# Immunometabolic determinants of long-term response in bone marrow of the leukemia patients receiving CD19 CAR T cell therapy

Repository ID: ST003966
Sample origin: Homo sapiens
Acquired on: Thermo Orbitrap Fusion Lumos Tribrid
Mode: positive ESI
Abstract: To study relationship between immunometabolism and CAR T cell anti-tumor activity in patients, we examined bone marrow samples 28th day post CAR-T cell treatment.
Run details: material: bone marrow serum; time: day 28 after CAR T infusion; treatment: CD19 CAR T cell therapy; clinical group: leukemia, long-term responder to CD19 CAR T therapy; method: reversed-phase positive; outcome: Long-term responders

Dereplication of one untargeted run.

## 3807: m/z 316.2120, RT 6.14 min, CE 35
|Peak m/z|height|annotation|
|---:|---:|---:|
|102.091|100.00|C5H12NO+|
|123.116|19.09|C9H15+ (C7H15NO5 lost)|
|81.070|10.19|C6H9+|
|316.211|7.66|precursor|
|115.039|5.57|C5H7O3+|
|84.080|5.42|C5H10N+|
|62.060|4.35|C2H8NO+|
Call: Ion C16H30NO5+, likely [M+H]+ of C16H29NO5; structure open. Estimated probability 0.90.
Chance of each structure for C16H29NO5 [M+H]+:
COC(=O)CCC(=O)OCCN1C(C)(C)CC(O)CC1(C)C (0.06)
CC1(C)CC(OC(=O)CCCC(=O)O)CC(C)(C)N1CCO (in silico) (0.03)
COC(=O)CCC(=O)OC1CC(C)(C)N(CCO)C(C)(C)C1 (in silico) (0.03)
something else (0.88)

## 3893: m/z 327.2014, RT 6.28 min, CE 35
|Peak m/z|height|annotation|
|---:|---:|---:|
|89.059|100.00|C4H9O2+|
|133.085|47.36|C6H13O3+ (C8H18O5 lost)|
|98.984|31.10||
|177.112|5.74|C8H17O4+ (C6H14O4 lost)|
Call: heptaethylene glycol, OCCOCCOCCOCCOCCOCCOCCO or a close isomer (C14H30O8, [M+H]+). Estimated probability 0.94.
Chance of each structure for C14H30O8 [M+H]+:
heptaethylene glycol, OCCOCCOCCOCCOCCOCCOCCO (0.48)
something else (0.52)

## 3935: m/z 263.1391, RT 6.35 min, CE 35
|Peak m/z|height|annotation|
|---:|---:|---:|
|70.065|100.00|C4H8N+ (C10H11NO3 lost)|
|177.077|25.39||
|93.057|8.59||
|56.049|4.37|C3H6N+|
|245.139|4.17||
Call: Ion C14H19N2O3+, likely [M+H]+ of C14H18N2O3; structure open. Estimated probability 0.83.
Chance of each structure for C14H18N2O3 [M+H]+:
Prolylyphenylalanine, O=C(O)C(Cc1ccccc1)NC(=O)C1CCCN1 (0.22)
something else (0.78)

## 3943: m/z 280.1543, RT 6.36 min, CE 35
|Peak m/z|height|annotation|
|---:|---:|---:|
|85.028|100.00|C4H5O2+ acylcarnitine marker|
|91.054|9.02|C7H7+ benzyl/tropylium|
|60.081|8.47|C3H10N+ protonated trimethylamine|
|280.154|5.57|precursor|
Call: [M]+, C15H22NO4, C[N+](C)(C)CC(CC(=O)O)OC(=O)Cc1ccccc1, Phenylacetyl-carnitine [level 2]

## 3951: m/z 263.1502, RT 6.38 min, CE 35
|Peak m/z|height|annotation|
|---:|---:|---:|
|177.077|100.00|C8H9N4O+ (C5H10O lost)|
|93.057|39.11|C6H7N+•|
|56.049|18.38|C3H6N+|
|245.139|15.97|C13H17N4O+ (H2O lost)|
|92.049|10.35|C6H6N+ (C7H13N3O2 lost)|
|135.055|9.33|C7H7N2O+ (C6H12N2O lost)|
|69.070|5.87|C5H9+ (C8H10N4O2 lost)|
|134.071|5.35|C7H8N3+ (C6H11NO2 lost)|
|263.150|4.73|precursor|
|189.077|4.03|C9H9N4O+ (C4H10O lost)|
Call: Ion C13H19N4O2+, likely [M+H]+ of C13H18N4O2; structure open. Estimated probability 0.87.

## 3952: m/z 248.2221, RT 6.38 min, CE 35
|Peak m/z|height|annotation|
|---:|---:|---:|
|106.086|100.00|C4H12NO2+ (C9H18O lost)|
|88.075|21.31|C4H10NO+ (C9H20O2 lost)|
|57.070|13.61|C4H9+ (C9H21NO3 lost)|
|70.065|9.49|C4H8N+ (C9H22O3 lost)|
Call: Composition C13H30NO3+; not identified further. Estimated probability 0.99.

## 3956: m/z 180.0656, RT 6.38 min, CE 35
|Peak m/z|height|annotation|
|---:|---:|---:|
|105.033|100.00|C7H5O+ (C2H5NO2 lost)|
|95.049|25.34|C6H7O+ (C3H3NO2 lost)|
|56.965|20.47||
|77.038|12.77|C6H5+ (C3H5NO3 lost)|
Call: Composition C9H10NO3+; not identified further. Estimated probability 1.00.

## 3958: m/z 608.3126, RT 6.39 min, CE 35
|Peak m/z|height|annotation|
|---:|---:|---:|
|89.059|100.00|C4H9O2+|
|415.253|71.44|C18H39O10+ (C6H11NO6 lost)|
|133.086|67.19|C6H13O3+|
|177.112|18.60|C8H17O4+|
|87.044|7.05|C4H7O2+|
|371.228|4.28||
Call: Ion C24H50NO16+, likely [M+NH4]+ of C24H46O16; structure open. Likely class: Organooxygen compounds. Estimated probability 0.92.
Chance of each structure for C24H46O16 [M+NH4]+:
O=C(O)C1OC(OCCOCCOCCOCCOCCOCCOCCOCCOCCO)C(O)C(O)C1O (in silico) (0.18)
something else (0.82)

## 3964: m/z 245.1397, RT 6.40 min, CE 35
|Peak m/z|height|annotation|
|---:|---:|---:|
|177.077|100.00|C8H9N4O+ (C5H8 lost)|
|93.057|65.04|C6H7N+•|
|56.049|36.74|C3H6N+ (C10H11N3O lost)|
|92.049|21.59|C6H6N+ (C7H11N3O lost)|
|245.139|13.51|precursor|
|135.055|12.51|C7H7N2O+ (C6H10N2 lost)|
|69.070|10.13|C5H9+ (C8H8N4O lost)|
|134.071|9.33|C7H8N3+ (C6H9NO lost)|
|189.077|4.79|C9H9N4O+ (C4H8 lost)|
|147.055|4.41|C8H7N2O+ (C5H10N2 lost)|
|84.080|4.09|C5H10N+ (C8H7N3O lost)|
Call: Best ion formula, uncertain: C13H17N4O+. Estimated probability 0.56. May be an in-source fragment of 3951.

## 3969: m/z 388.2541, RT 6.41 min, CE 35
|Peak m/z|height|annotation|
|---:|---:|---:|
|89.060|100.00|C4H9O2+|
|133.086|58.11|C6H13O3+|
|177.112|15.83|C8H17O4+|
|371.227|9.48|C16H35O9+ (NH3 lost)|
Call: Octaethylene glycol, OCCOCCOCCOCCOCCOCCOCCOCCO or a close isomer (C16H34O9, [M+NH4]+). Estimated probability 0.92.
Chance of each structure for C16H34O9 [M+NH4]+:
Octaethylene glycol, OCCOCCOCCOCCOCCOCCOCCOCCO (0.45)
something else (0.55)

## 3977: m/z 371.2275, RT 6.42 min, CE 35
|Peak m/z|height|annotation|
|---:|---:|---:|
|89.059|100.00|C4H9O2+|
|133.086|52.49|C6H13O3+|
|73.047|9.88||
|177.112|9.47|C8H17O4+ (C8H18O5 lost)|
|91.057|5.82||
|111.044|5.32|C6H7O2+|
|129.054|4.14|C6H9O3+|
Call: Octaethylene glycol, OCCOCCOCCOCCOCCOCCOCCOCCO or a close isomer (C16H34O9, [M+H]+). Estimated probability 0.91.
Chance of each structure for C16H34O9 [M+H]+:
Octaethylene glycol, OCCOCCOCCOCCOCCOCCOCCOCCO (0.45)
something else (0.55)

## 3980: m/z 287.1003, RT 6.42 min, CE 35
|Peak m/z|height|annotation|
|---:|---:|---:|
|287.100|100.00|precursor|
|123.052|62.35|C4H8N2NaO+ (C9H8O3 lost)|
|151.047|29.22|C5H8N2NaO2+ (C8H8O2 lost)|
|152.031|19.93|C5H7NNaO3+ (C8H9NO lost)|
|270.073|18.99|C13H13NNaO4+ (NH3 lost)|
|169.058|17.86|C5H10N2NaO3+ (C8H6O lost)|
|242.078|4.54||
|124.036|4.49||
|159.041|4.38||
Call: [M+Na]+, C13H16N2O4, N=C(O)CCC(N=C(O)Cc1ccccc1)C(=O)O, Phenylacetylglutamine [level 2]

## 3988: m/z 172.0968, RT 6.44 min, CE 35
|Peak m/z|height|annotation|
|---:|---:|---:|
|126.091|100.00|C7H12NO+ (CH2O2 lost)|
|69.033|48.63|C4H5O+ (C4H9NO2 lost)|
|41.038|11.18|C3H5+ (C5H9NO3 lost)|
|58.065|10.17|C3H8N+ (C5H6O3 lost)|
|98.096|9.46|C6H12N+ (C2H2O3 lost)|
Call: Neutral formula C8H13NO3 ([M+H]+); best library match Levetiracetam acid, SMILES CCC(C(=O)O)N1CCCC1=O.

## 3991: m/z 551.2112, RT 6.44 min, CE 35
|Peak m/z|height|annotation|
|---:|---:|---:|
|287.100|100.00|C13H16N2NaO4+|
|270.073|7.31|C13H13NNaO4+|
Call: Composition C26H32N4NaO8+; not identified further. Estimated probability 0.99.

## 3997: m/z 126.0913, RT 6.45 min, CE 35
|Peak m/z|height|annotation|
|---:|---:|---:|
|69.033|100.00|C4H5O+ (C3H7N lost)|
|126.091|62.11|precursor|
|41.038|45.12|C3H5+ (C4H7NO lost)|
|58.065|18.21|C3H8N+ (C4H4O lost)|
|98.096|16.66|C6H12N+ (CO lost)|
|55.054|5.41|C4H7+ (C3H5NO lost)|
|70.065|4.68|C4H8N+ (C3H4O lost)|
|98.060|4.61|C5H8NO+ (C2H4 lost)|
Call: Composition C7H12NO+; not identified further. Possibly formed in the source. Estimated probability 1.00. Co-elutes with 3988, which gives this ion as a fragment: possibly formed in the source.

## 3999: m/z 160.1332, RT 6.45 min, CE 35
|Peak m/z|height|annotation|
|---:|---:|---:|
|114.127|100.00|C7H16N+ (CH2O2 lost)|
|55.054|37.79|C4H7+ (C4H11NO2 lost)|
|43.054|6.16|C3H7+ (C5H11NO2 lost)|
|97.101|5.66|C7H13+ (CH5NO2 lost)|
Call: Composition C8H18NO2+; not identified further. Likely class: Carboxylic acids and derivatives. Estimated probability 1.00.

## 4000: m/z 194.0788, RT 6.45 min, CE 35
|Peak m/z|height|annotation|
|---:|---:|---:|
|58.065|100.00|C3H8N+ (C5H5NaO3 lost)|
|135.044|96.78|C8H7O2+ (H6NNaO lost)|
|67.946|85.64||
|107.049|70.17|C7H7O+ (CH6NNaO2 lost)|
|194.078|51.12|precursor|
|46.065|45.73|C2H8N+ (C6H5NaO3 lost)|
|91.054|38.43|C7H7+ (CH6NNaO3 lost)|
|70.941|34.99||
|42.034|30.40|C2H4N+ (C6H9NaO3 lost)|
|92.057|25.17||
|82.942|23.78||
|56.965|23.47||
|59.049|23.14|C3H7O+ (C5H6NNaO2 lost)|
|50.057|20.91||
|63.904|20.89||
|108.960|18.85||
|79.903|17.09||
|43.018|15.17|C2H3O+ (C6H10NNaO2 lost)|
Call: Composition C8H13NNaO3+; not identified further. Another ion of the same compound would help confirm this. Estimated probability 0.98.

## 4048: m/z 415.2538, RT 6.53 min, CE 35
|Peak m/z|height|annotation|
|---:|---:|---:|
|89.059|100.00|C4H9O2+|
|133.085|60.74|C6H13O3+|
|177.112|14.89|C8H17O4+|
|87.044|5.17|C4H7O2+|
Call: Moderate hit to Nonaethylene glycol, C(CO)OCCOCCOCCOCCOCCOCCOCCOCCO; C18H38O10 as [M+H]+. The formula is firmer than the structure.

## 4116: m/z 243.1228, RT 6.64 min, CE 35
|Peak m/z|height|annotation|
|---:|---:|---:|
|69.070|100.00|C5H9+ (C7H10O5 lost)|
|125.059|60.60|C7H9O2+ (C5H10O3 lost)|
|79.054|36.77|C6H7+ (C6H12O5 lost)|
|91.054|31.98|C7H7+ (C5H12O5 lost)|
|119.085|31.18|C9H11+ (C3H8O5 lost)|
|81.033|30.47|C5H5O+ (C7H14O4 lost)|
|97.064|27.51|C6H9O+ (C6H10O4 lost)|
|143.070|24.71|C7H11O3+ (C5H8O2 lost)|
|109.028|24.35|C6H5O2+ (C6H14O3 lost)|
|67.054|17.71|C5H7+ (C7H12O5 lost)|
|73.065|17.40|C4H9O+ (C8H10O4 lost)|
|133.101|14.17|C10H13+ (C2H6O5 lost)|
|55.054|11.79|C4H7+ (C8H12O5 lost)|
|93.070|11.43|C7H9+ (C5H10O5 lost)|
|105.069|11.38|C8H9+ (C4H10O5 lost)|
|137.096|9.94|C9H13O+ (C3H6O4 lost)|
|225.112|9.86|C12H17O4+ (H2O lost)|
|117.070|9.47|C9H9+ (C3H10O5 lost)|
Call: Composition C12H19O5+; not identified further. Estimated probability 0.99.

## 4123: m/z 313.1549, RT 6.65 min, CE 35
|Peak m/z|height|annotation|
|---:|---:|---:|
|120.080|100.00|C8H10N+ (C10H11NO3 lost)|
Call: Phe-Phe, NC(Cc1ccccc1)C(=O)NC(Cc1ccccc1)C(=O)O or a close isomer (C18H20N2O3, [M+H]+). Estimated probability 0.96.
Chance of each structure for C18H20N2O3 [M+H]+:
Phe-Phe, NC(Cc1ccccc1)C(=O)NC(Cc1ccccc1)C(=O)O (0.96)
something else (0.04)

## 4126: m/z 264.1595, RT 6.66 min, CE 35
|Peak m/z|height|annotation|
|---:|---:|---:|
|149.096|100.00|C10H13O+ (C5H9NO2 lost)|
|88.075|50.24|C4H10NO+ (C11H12O2 lost)|
|128.107|27.95|C7H14NO+ (C8H8O2 lost)|
|121.064|26.44|C8H9O+ (C7H13NO2 lost)|
|264.159|15.49|precursor|
|109.064|7.60|C7H9O+ (C8H13NO2 lost)|
|70.065|7.01|C4H8N+ (C11H14O3 lost)|
Call: Ion C15H22NO3+, likely [M+H]+ of C15H21NO3; structure open. Estimated probability 0.99.
Chance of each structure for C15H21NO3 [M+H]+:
1-(4-methoxyphenyl)-2-methyl-2-morpholin-4-ylpropan-1-one, COc1ccc(C(=O)C(C)(C)N2CCOCC2)cc1 (0.49)
1-(3-methoxyphenyl)-2-methyl-2-morpholin-4-ylpropan-1-one, COc1cccc(C(=O)C(C)(C)N2CCOCC2)c1 (0.26)
something else (0.25)

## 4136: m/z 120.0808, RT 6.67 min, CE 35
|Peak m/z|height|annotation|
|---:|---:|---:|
|103.054|100.00|C8H7+ (NH3 lost)|
|120.080|97.90|precursor|
|95.049|31.88||
|91.054|27.66|C7H7+ (CH3N lost)|
|77.038|20.31|C6H5+ (C2H5N lost)|
|93.069|17.19|C7H9+ (HCN lost)|
|97.007|8.25||
|65.038|7.95|C5H5+ (C3H5N lost)|
|105.044|7.01||
|42.034|6.48|C2H4N+ (C6H6 lost)|
|78.997|5.81||
Call: Composition C8H10N+; not identified further. Estimated probability 1.00.

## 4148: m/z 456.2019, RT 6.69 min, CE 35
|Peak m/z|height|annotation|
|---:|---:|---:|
|280.169|100.00|C19H22NO+ (C6H8O6 lost)|
|251.130|33.79|C17H17NO+•|
|456.201|16.32|precursor|
Call: Precursor ion composition C25H30NO7+; no structure assigned.

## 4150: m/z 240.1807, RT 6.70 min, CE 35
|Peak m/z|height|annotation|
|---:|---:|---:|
|59.049|100.00|C3H7O+ (C7H19NO4 lost)|
|103.075|69.58|C5H11O2+ (C5H15NO3 lost)|
|45.033|4.31|C2H5O+ (C8H21NO4 lost)|
|147.101|4.09|C7H15O3+ (C3H11NO2 lost)|
Call: Tetraglyme, COCCOCCOCCOCCOC or a close isomer (C10H22O5, [M+NH4]+). Estimated probability 0.99.
Chance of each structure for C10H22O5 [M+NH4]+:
Tetraglyme, COCCOCCOCCOCCOC (0.49)
something else (0.51)

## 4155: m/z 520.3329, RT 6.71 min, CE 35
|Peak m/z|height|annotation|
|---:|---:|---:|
|89.060|100.00|C4H9O2+ (*CCOCCO)|
|133.086|66.46|C6H13O3+ (*CCOCCOCCO)|
|177.112|16.89|C8H17O4+ (*CCOCCOCCOCCO)|
|503.305|10.96|C22H47O12+ (NH3 lost)|
|87.044|9.50|C4H7O2+|
|221.138|4.38|C10H21O5+ (*CCOCCOCCOCCOCCO)|
Call: [M+NH4]+, C22H46O12, OCCOCCOCCOCCOCCOCCOCCOCCOCCOCCOCCO, undecaethylene glycol [level 2]

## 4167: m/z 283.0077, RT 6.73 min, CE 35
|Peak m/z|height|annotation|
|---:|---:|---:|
|117.057|100.00|C8H7N+•|
|143.073|49.10|C10H9N+•|
|223.970|33.35|C9H7BrNO+ (C2H5NO lost)|
|265.980|19.35|C11H9BrNO2+ (NH3 lost)|
|145.052|11.32|C9H7NO+•|
|158.083|11.00|C10H10N2+•|
|131.072|7.39||
|169.052|5.78||
|89.059|5.25||
Call: Ion C11H12BrN2O2+, likely [M+H]+ of C11H11BrN2O2; structure open. Estimated probability 0.99.
Chance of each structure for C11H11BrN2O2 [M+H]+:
5-Bromo-tryptophan, NC(Cc1c[nH]c2ccc(Br)cc12)C(=O)O (0.25)
2-amino-3-(6-bromo-1H-indol-3-yl)propanoic acid, NC(Cc1c[nH]c2cc(Br)ccc12)C(=O)O (0.15)
something else (0.60)

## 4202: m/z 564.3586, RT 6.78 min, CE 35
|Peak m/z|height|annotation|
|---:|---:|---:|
|89.059|100.00|C4H9O2+ (*CCOCCO)|
|133.086|69.29|C6H13O3+ (*CCOCCOCCO)|
|177.112|19.62|C8H17O4+ (*CCOCCOCCOCCO)|
|87.044|11.98|C4H7O2+|
|547.333|9.69||
|221.138|5.94|C10H21O5+ (*CCOCCOCCOCCOCCO)|
|131.070|4.60|C6H11O3+|
Call: C24H50O13, seen as [M+NH4]+. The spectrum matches dodecaethylene glycol, OCCOCCOCCOCCOCCOCCOCCOCCOCCOCCOCCOCCO (MSI level 2).

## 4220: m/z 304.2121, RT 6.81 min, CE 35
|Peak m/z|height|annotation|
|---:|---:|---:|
|85.028|100.00|C4H5O2+|
|304.211|9.69|precursor|
|60.080|8.39|C3H10N+|
Call: CAR 8:0;O, C15H29NO5, [M+H]+; acylcarnitine by its class-specific fragments.

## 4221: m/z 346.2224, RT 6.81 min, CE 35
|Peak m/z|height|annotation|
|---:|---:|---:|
|85.028|100.00|C4H5O2+|
|139.111|19.96|C9H15O+|
|60.081|14.67|C3H10N+|
|346.222|13.07|precursor|
|121.101|11.83|C9H13+|
|203.127|10.80|C10H19O4+ (C7H13NO2 lost)|
|185.117|10.52|C10H17O3+ (C7H15NO3 lost)|
|69.070|4.50|C5H9+|
|144.102|4.50|C7H14NO2+|
|81.070|4.12|C6H9+|
Call: acylcarnitine; CAR 10:1;O2; C17H31NO6; [M+H]+.
